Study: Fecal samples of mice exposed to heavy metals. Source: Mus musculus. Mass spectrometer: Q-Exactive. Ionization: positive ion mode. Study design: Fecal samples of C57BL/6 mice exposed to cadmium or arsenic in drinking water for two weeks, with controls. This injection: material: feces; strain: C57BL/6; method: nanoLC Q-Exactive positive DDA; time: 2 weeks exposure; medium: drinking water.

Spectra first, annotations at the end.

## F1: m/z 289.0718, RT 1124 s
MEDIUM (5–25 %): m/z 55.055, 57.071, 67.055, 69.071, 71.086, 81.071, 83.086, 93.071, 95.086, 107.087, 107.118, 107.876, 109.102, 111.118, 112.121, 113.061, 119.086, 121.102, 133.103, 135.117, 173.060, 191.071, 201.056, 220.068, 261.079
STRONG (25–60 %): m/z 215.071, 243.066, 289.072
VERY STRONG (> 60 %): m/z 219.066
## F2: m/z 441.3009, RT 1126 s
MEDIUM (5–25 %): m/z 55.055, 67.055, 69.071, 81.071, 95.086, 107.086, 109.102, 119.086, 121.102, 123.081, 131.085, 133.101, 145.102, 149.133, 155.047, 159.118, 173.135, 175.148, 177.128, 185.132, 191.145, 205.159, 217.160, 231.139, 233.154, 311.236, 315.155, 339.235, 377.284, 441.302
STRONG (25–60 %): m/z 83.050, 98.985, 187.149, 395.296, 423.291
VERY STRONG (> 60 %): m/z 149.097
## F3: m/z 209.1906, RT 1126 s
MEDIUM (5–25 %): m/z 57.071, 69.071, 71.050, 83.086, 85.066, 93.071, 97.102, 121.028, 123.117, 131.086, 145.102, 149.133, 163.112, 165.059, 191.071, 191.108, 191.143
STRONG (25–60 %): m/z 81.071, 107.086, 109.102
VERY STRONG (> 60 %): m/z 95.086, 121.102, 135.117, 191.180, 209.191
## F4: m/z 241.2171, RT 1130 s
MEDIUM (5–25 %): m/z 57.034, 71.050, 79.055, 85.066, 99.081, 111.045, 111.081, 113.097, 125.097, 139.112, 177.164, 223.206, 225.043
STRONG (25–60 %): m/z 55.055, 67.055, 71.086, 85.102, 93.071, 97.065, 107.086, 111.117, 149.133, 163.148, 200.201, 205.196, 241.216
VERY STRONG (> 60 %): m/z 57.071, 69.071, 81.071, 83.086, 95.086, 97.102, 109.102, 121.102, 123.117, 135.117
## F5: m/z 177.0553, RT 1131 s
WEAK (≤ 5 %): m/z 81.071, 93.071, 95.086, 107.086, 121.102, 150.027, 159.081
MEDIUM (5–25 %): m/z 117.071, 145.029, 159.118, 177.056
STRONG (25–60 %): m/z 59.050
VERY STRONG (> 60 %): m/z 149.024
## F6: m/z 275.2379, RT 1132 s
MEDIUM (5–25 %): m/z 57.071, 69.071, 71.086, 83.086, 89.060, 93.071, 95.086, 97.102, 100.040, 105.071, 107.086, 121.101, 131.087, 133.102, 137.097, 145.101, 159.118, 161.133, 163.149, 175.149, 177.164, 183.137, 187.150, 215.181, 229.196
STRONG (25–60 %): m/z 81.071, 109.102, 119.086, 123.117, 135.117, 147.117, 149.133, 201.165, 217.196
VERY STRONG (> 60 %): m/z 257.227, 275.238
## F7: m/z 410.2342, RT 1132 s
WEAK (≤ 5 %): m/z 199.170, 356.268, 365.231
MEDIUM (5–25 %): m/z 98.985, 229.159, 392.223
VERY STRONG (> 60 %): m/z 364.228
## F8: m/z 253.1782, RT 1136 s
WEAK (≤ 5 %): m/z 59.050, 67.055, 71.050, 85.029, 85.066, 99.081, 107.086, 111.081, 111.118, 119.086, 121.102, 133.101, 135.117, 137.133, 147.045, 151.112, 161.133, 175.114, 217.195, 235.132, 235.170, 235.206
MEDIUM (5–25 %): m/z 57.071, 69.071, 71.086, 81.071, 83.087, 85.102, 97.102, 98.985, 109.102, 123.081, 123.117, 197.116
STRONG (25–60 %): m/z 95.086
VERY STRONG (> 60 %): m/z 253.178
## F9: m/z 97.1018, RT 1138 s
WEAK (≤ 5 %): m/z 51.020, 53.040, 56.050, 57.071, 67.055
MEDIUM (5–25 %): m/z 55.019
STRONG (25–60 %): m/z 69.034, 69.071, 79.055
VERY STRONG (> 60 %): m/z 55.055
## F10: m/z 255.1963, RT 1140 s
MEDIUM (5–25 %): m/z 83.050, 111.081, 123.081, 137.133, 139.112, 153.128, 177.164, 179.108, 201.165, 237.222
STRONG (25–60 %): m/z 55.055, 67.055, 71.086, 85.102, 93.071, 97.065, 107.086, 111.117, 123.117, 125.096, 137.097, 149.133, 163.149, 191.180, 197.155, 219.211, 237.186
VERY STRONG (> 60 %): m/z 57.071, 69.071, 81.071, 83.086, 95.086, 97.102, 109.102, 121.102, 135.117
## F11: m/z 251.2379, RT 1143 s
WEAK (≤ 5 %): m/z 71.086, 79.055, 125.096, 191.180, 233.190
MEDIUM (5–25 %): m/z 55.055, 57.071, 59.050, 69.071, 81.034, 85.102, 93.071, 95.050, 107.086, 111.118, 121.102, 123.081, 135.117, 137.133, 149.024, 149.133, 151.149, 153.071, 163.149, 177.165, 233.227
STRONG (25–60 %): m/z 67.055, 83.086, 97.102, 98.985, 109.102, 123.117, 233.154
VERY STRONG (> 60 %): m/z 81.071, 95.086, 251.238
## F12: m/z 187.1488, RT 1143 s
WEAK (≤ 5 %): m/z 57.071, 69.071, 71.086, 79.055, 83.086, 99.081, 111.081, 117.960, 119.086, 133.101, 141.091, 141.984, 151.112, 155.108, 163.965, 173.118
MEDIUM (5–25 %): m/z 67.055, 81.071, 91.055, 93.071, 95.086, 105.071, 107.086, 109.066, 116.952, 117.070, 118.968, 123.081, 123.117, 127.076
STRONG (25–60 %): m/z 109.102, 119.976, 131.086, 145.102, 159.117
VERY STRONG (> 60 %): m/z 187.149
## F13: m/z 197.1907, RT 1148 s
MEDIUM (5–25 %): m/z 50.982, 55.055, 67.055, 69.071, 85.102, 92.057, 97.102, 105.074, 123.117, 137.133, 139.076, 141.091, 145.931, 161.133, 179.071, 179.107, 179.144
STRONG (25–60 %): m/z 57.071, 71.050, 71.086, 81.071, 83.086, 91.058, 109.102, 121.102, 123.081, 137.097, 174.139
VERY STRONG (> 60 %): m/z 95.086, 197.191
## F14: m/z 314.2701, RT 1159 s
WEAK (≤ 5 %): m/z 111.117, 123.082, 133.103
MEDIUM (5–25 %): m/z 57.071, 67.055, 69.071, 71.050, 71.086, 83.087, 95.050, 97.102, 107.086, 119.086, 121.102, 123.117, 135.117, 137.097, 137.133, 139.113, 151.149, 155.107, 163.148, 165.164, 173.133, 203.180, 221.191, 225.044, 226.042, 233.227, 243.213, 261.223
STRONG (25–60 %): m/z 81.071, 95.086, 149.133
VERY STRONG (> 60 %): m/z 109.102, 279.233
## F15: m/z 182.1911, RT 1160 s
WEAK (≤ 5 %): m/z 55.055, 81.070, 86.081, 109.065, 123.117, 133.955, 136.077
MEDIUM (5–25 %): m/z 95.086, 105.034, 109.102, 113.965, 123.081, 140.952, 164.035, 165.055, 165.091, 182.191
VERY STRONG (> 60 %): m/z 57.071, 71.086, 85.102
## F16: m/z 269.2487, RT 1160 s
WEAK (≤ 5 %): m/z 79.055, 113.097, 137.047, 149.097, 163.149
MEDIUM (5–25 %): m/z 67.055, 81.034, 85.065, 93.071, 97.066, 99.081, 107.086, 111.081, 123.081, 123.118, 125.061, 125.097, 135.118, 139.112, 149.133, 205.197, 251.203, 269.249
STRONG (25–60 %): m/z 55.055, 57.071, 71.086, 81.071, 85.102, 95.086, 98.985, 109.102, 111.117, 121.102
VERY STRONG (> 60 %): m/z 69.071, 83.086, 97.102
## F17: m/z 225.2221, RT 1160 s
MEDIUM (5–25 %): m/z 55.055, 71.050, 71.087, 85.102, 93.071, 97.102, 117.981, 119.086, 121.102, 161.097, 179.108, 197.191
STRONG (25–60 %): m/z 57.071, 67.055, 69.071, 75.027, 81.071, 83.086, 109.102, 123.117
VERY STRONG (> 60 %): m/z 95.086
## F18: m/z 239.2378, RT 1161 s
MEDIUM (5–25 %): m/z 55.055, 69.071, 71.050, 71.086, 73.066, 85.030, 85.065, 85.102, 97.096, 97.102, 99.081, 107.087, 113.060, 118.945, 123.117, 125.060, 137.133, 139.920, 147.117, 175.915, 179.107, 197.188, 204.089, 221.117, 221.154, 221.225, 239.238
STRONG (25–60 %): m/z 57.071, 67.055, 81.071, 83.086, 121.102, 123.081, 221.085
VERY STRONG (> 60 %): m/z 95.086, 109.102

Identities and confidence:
F1 (289.0718): Ion C15H13O6+, likely [M+H]+ of C15H12O6; structure open.
Peaks: 55.055 C4H7+ | 67.055 C5H7+ | 93.071 C7H9+ | 173.060 C11H9O2+ | 191.071 C11H11O3+ (loss of C4H2O3) | 201.056 C12H9O3+ (loss of C3H4O3) | 215.071 C13H11O3+ (loss of C2H2O3) | 219.066 C12H11O4+ (loss of C3H2O2) | 243.066 C14H11O4+ (loss of CH2O2) | 261.079 C14H13O5+ (loss of CO) | 289.072 C15H13O6+ (precursor)
F2 (441.3009): The ion is C28H41O4+.
Peaks: 55.055 C4H7+ | 67.055 C5H7+ | 69.071 C5H9+ | 81.071 C6H9+ | 83.050 C5H7O+ | 95.086 C7H11+ | 107.086 C8H11+ | 109.102 C8H13+ | 119.086 C9H11+ | 121.102 C9H13+ | 123.081 C8H11O+ | 133.101 C10H13+ | 145.102 C11H13+ | 149.097 C10H13O+ | 149.133 C11H17+ | 159.118 C12H15+ | 177.128 C12H17O+ | 187.149 C14H19+ | 191.145 C13H19O+ | 205.159 C14H21O+ | 217.160 C15H21O+ | 231.139 C15H19O2+ | 339.235 C23H31O2+ | 395.296 C27H39O2+ (loss of CH2O2) | 423.291 C28H39O3+ (loss of H2O) | 441.302 C28H41O4+ (precursor)
F3 (209.1906): The ion is C14H25O+. Class: Fatty Acyls. Confidence 1.00.
Peaks: 57.071 C4H9+ | 69.071 C5H9+ | 71.050 C4H7O+ | 81.071 C6H9+ | 83.086 C6H11+ | 85.066 C5H9O+ | 93.071 C7H9+ | 95.086 C7H11+ | 97.102 C7H13+ | 107.086 C8H11+ | 109.102 C8H13+ | 121.102 C9H13+ (loss of C5H12O) | 123.117 C9H15+ (loss of C5H10O) | 135.117 C10H15+ (loss of C4H10O) | 149.133 C11H17+ (loss of C3H8O) | 191.180 C14H23+ (loss of H2O) | 209.191 C14H25O+ (precursor)
F4 (241.2171): Level 3: related to the [M+H-H2O]+ ion of 16-hydroxypalmitic acid, O=C(O)CCCCCCCCCCCCCCCO, with -CH2 (-14.0157 Da). 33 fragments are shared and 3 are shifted. Ion formula C15H29O2+. The link is tentative.
Peaks: 55.055 C4H7+ | 57.034 C3H5O+ | 57.071 C4H9+ | 67.055 C5H7+ | 69.071 C5H9+ | 71.050 C4H7O+ | 71.086 C5H11+ | 79.055 C6H7+ | 81.071 C6H9+ | 83.086 C6H11+ | 85.066 C5H9O+ | 85.102 C6H13+ | 93.071 C7H9+ | 95.086 C7H11+ | 97.065 C6H9O+ | 97.102 C7H13+ | 99.081 C6H11O+ | 107.086 C8H11+ | 109.102 C8H13+ | 111.081 C7H11O+ | 111.117 C8H15+ | 121.102 C9H13+ | 123.117 C9H15+ | 125.097 C8H13O+ | 139.112 C9H15O+ | 163.148 C12H19+ (loss of C3H10O2) | 177.164 C13H21+ (loss of C2H8O2) | 205.196 C15H25+ (loss of 2 H2O) | 241.216 C15H29O2+ (precursor)
F5 (177.0553): Tentative composition C10H9O3+. Confidence 0.87.
Peaks: 93.071 C7H9+ (loss of C3O3) | 145.029 C9H5O2+ (loss of CH4O) | 149.024 C8H5O3+ (loss of C2H4) | 177.056 C10H9O3+ (precursor)
F6 (275.2379): The ion is C19H31O+.
Peaks: 57.071 C4H9+ | 69.071 C5H9+ | 71.086 C5H11+ | 81.071 C6H9+ | 83.086 C6H11+ | 93.071 C7H9+ | 95.086 C7H11+ | 97.102 C7H13+ | 105.071 C8H9+ | 107.086 C8H11+ | 109.102 C8H13+ | 119.086 C9H11+ | 121.101 C9H13+ | 123.117 C9H15+ | 131.087 C10H11+ | 133.102 C10H13+ | 135.117 C10H15+ | 137.097 C9H13O+ | 145.101 C11H13+ | 147.117 C11H15+ | 149.133 C11H17+ | 159.118 C12H15+ | 161.133 C12H17+ | 163.149 C12H19+ | 175.149 C13H19+ | 177.164 C13H21+ (loss of C6H10O) | 187.150 C14H19+ (loss of C5H12O) | 201.165 C15H21+ (loss of C4H10O) | 215.181 C16H23+ (loss of C3H8O) | 217.196 C16H25+ (loss of C3H6O) | 229.196 C17H25+ (loss of C2H6O) | 257.227 C19H29+ (loss of H2O) | 275.238 C19H31O+ (precursor)
F7 (410.2342): Ion C25H32NO4+, likely [M+H]+ of C25H31NO4; structure open.
Peaks: 229.159 C16H21O+ | 364.228 C24H30NO2+ (loss of CH2O2) | 392.223 C25H30NO3+ (loss of H2O)
F8 (253.1782): Ion C13H26NaO3+, likely [M+Na]+ of C13H26O3; structure open. Another ion of the same compound would help confirm this.
Peaks: 57.071 C4H9+ | 59.050 C3H7O+ | 67.055 C5H7+ | 69.071 C5H9+ | 71.050 C4H7O+ | 71.086 C5H11+ | 81.071 C6H9+ | 83.087 C6H11+ | 85.029 C4H5O2+ | 85.066 C5H9O+ | 85.102 C6H13+ | 95.086 C7H11+ | 97.102 C7H13+ | 99.081 C6H11O+ | 107.086 C8H11+ | 109.102 C8H13+ | 111.081 C7H11O+ | 111.118 C8H15+ | 119.086 C9H11+ | 121.102 C9H13+ | 123.081 C8H11O+ | 123.117 C9H15+ | 135.117 C10H15+ | 137.133 C10H17+ | 151.112 C10H15O+ | 161.133 C12H17+ (loss of CH9NaO3) | 197.116 C9H18NaO3+ (loss of C4H8) | 253.178 C13H26NaO3+ (precursor)
F9 (97.1018): The ion is C7H13+. May be an in-source fragment.
Peaks: 55.055 C4H7+ (loss of C3H6) | 57.071 C4H9+ (loss of C3H4) | 69.071 C5H9+ (loss of C2H4)
F10 (255.1963): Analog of FA 14:1; mass difference +27.9949, +CO. 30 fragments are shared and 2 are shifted. That gives C15H26O3 ([M+H]+). The formula is firmer than the structure.
Peaks: 55.055 C4H7+ | 57.071 C4H9+ | 67.055 C5H7+ | 69.071 C5H9+ | 71.086 C5H11+ | 81.071 C6H9+ | 83.050 C5H7O+ | 83.086 C6H11+ | 85.102 C6H13+ | 93.071 C7H9+ | 95.086 C7H11+ | 97.065 C6H9O+ | 97.102 C7H13+ | 107.086 C8H11+ | 109.102 C8H13+ | 111.081 C7H11O+ | 111.117 C8H15+ | 121.102 C9H13+ | 123.081 C8H11O+ | 123.117 C9H15+ | 125.096 C8H13O+ | 135.117 C10H15+ | 137.097 C9H13O+ | 137.133 C10H17+ | 139.112 C9H15O+ | 149.133 C11H17+ | 153.128 C10H17O+ | 191.180 C14H23+ (loss of CH2O2 + H2O) | 237.186 C15H25O2+ (loss of H2O)
F11 (251.2379): The ion is C17H31O+. Confidence 1.00.
Peaks: 55.055 C4H7+ | 57.071 C4H9+ | 59.050 C3H7O+ | 67.055 C5H7+ | 69.071 C5H9+ | 71.086 C5H11+ | 79.055 C6H7+ | 81.034 C5H5O+ | 81.071 C6H9+ | 83.086 C6H11+ | 85.102 C6H13+ | 93.071 C7H9+ | 95.050 C6H7O+ | 95.086 C7H11+ | 97.102 C7H13+ | 107.086 C8H11+ | 109.102 C8H13+ | 111.118 C8H15+ | 121.102 C9H13+ | 123.081 C8H11O+ | 123.117 C9H15+ | 125.096 C8H13O+ | 135.117 C10H15+ | 137.133 C10H17+ | 149.133 C11H17+ | 151.149 C11H19+ | 163.149 C12H19+ (loss of C5H12O) | 177.165 C13H21+ (loss of C4H10O) | 191.180 C14H23+ (loss of C3H8O) | 233.227 C17H29+ (loss of H2O) | 251.238 C17H31O+ (precursor)
F12 (187.1488): The ion is C14H19+. Confidence 0.98.
Peaks: 57.071 C4H9+ | 67.055 C5H7+ | 69.071 C5H9+ | 71.086 C5H11+ | 79.055 C6H7+ | 81.071 C6H9+ | 83.086 C6H11+ | 91.055 C7H7+ (loss of C7H12) | 93.071 C7H9+ (loss of C7H10) | 95.086 C7H11+ (loss of C7H8) | 105.071 C8H9+ (loss of C6H10) | 107.086 C8H11+ (loss of C6H8) | 109.102 C8H13+ (loss of C6H6) | 117.070 C9H9+ (loss of C5H10) | 119.086 C9H11+ (loss of C5H8) | 123.117 C9H15+ (loss of C5H4) | 131.086 C10H11+ (loss of C4H8) | 133.101 C10H13+ (loss of C4H6) | 145.102 C11H13+ (loss of C3H6) | 159.117 C12H15+ (loss of C2H4) | 187.149 C14H19+ (precursor)
F13 (197.1907): The ion is C13H25O+. May be an in-source fragment. Confidence 1.00.
Peaks: 55.055 C4H7+ | 57.071 C4H9+ | 67.055 C5H7+ | 69.071 C5H9+ | 71.050 C4H7O+ | 71.086 C5H11+ | 81.071 C6H9+ | 83.086 C6H11+ | 85.102 C6H13+ | 95.086 C7H11+ | 97.102 C7H13+ | 109.102 C8H13+ (loss of C5H12O) | 123.117 C9H15+ (loss of C4H10O) | 137.133 C10H17+ (loss of C3H8O) | 197.191 C13H25O+ (precursor)
F14 (314.2701): Ion C18H36NO3+, likely [M+NH4]+ of C18H32O3; structure open.
Peaks: 57.071 C4H9+ | 67.055 C5H7+ | 69.071 C5H9+ | 71.050 C4H7O+ | 71.086 C5H11+ | 81.071 C6H9+ | 83.087 C6H11+ | 95.050 C6H7O+ | 95.086 C7H11+ | 97.102 C7H13+ | 107.086 C8H11+ | 109.102 C8H13+ | 111.117 C8H15+ | 119.086 C9H11+ | 121.102 C9H13+ | 123.082 C8H11O+ | 123.117 C9H15+ | 133.103 C10H13+ | 135.117 C10H15+ | 137.097 C9H13O+ | 137.133 C10H17+ | 139.113 C9H15O+ | 149.133 C11H17+ | 151.149 C11H19+ | 155.107 C9H15O2+ | 163.148 C12H19+ | 165.164 C12H21+ | 203.180 C15H23+ | 221.191 C15H25O+ (loss of C3H11NO2) | 243.213 C18H27+ (loss of H9NO3) | 261.223 C18H29O+ (loss of 2 H2O + NH3) | 279.233 C18H31O2+ (loss of H2O + NH3)
F15 (182.1911): The ion is C12H24N+. Confidence 1.00.
Peaks: 57.071 C4H9+ | 71.086 C5H11+ | 81.070 C6H9+ | 85.102 C6H13+ (loss of C6H11N) | 95.086 C7H11+ (loss of C5H13N) | 109.102 C8H13+ (loss of C4H11N) | 123.117 C9H15+ (loss of C3H9N) | 182.191 C12H24N+ (precursor)
F16 (269.2487): The ion is C17H33O2+. Class: Fatty Acyls.
Peaks: 55.055 C4H7+ | 57.071 C4H9+ | 67.055 C5H7+ | 69.071 C5H9+ | 71.086 C5H11+ | 79.055 C6H7+ | 81.034 C5H5O+ | 81.071 C6H9+ | 83.086 C6H11+ | 85.065 C5H9O+ | 85.102 C6H13+ | 93.071 C7H9+ | 95.086 C7H11+ | 97.066 C6H9O+ | 97.102 C7H13+ | 99.081 C6H11O+ | 107.086 C8H11+ | 109.102 C8H13+ | 111.081 C7H11O+ | 111.117 C8H15+ | 113.097 C7H13O+ | 121.102 C9H13+ | 123.081 C8H11O+ | 123.118 C9H15+ | 125.097 C8H13O+ | 135.118 C10H15+ | 139.112 C9H15O+ | 205.197 C15H25+ (loss of C2H8O2) | 269.249 C17H33O2+ (precursor)
Structure candidates for C17H34O3 [M+H-H2O]+, most likely first: methyl 7-hydroxyhexadecanoate, CCCCCCCCCC(O)CCCCCC(=O)OC: 7% | methyl 10-hydroxyhexadecanoate, CCCCCCC(O)CCCCCCCCC(=O)OC: 7% | methyl 8-hydroxyhexadecanoate, CCCCCCCCC(O)CCCCCCC(=O)OC: 6% | methyl 6-hydroxyhexadecanoate, CCCCCCCCCCC(O)CCCCC(=O)OC: 5% | methyl 9-hydroxyhexadecanoate, CCCCCCCC(O)CCCCCCCC(=O)OC: 3% | something else: 72%
F17 (225.2221): The ion is C15H29O+. Confidence 1.00.
Peaks: 55.055 C4H7+ | 57.071 C4H9+ | 67.055 C5H7+ | 69.071 C5H9+ | 71.050 C4H7O+ | 71.087 C5H11+ | 81.071 C6H9+ | 83.086 C6H11+ | 85.102 C6H13+ | 93.071 C7H9+ | 95.086 C7H11+ | 97.102 C7H13+ | 109.102 C8H13+ | 121.102 C9H13+ | 123.117 C9H15+ | 197.191 C13H25O+ (loss of C2H4)
F18 (239.2378): The ion is C16H31O+. Confidence 0.97.
Peaks: 55.055 C4H7+ | 57.071 C4H9+ | 67.055 C5H7+ | 69.071 C5H9+ | 71.050 C4H7O+ | 71.086 C5H11+ | 73.066 C4H9O+ | 81.071 C6H9+ | 83.086 C6H11+ | 85.065 C5H9O+ | 85.102 C6H13+ | 95.086 C7H11+ | 97.102 C7H13+ | 99.081 C6H11O+ | 107.087 C8H11+ | 109.102 C8H13+ | 121.102 C9H13+ | 123.117 C9H15+ | 137.133 C10H17+ | 239.238 C16H31O+ (precursor)
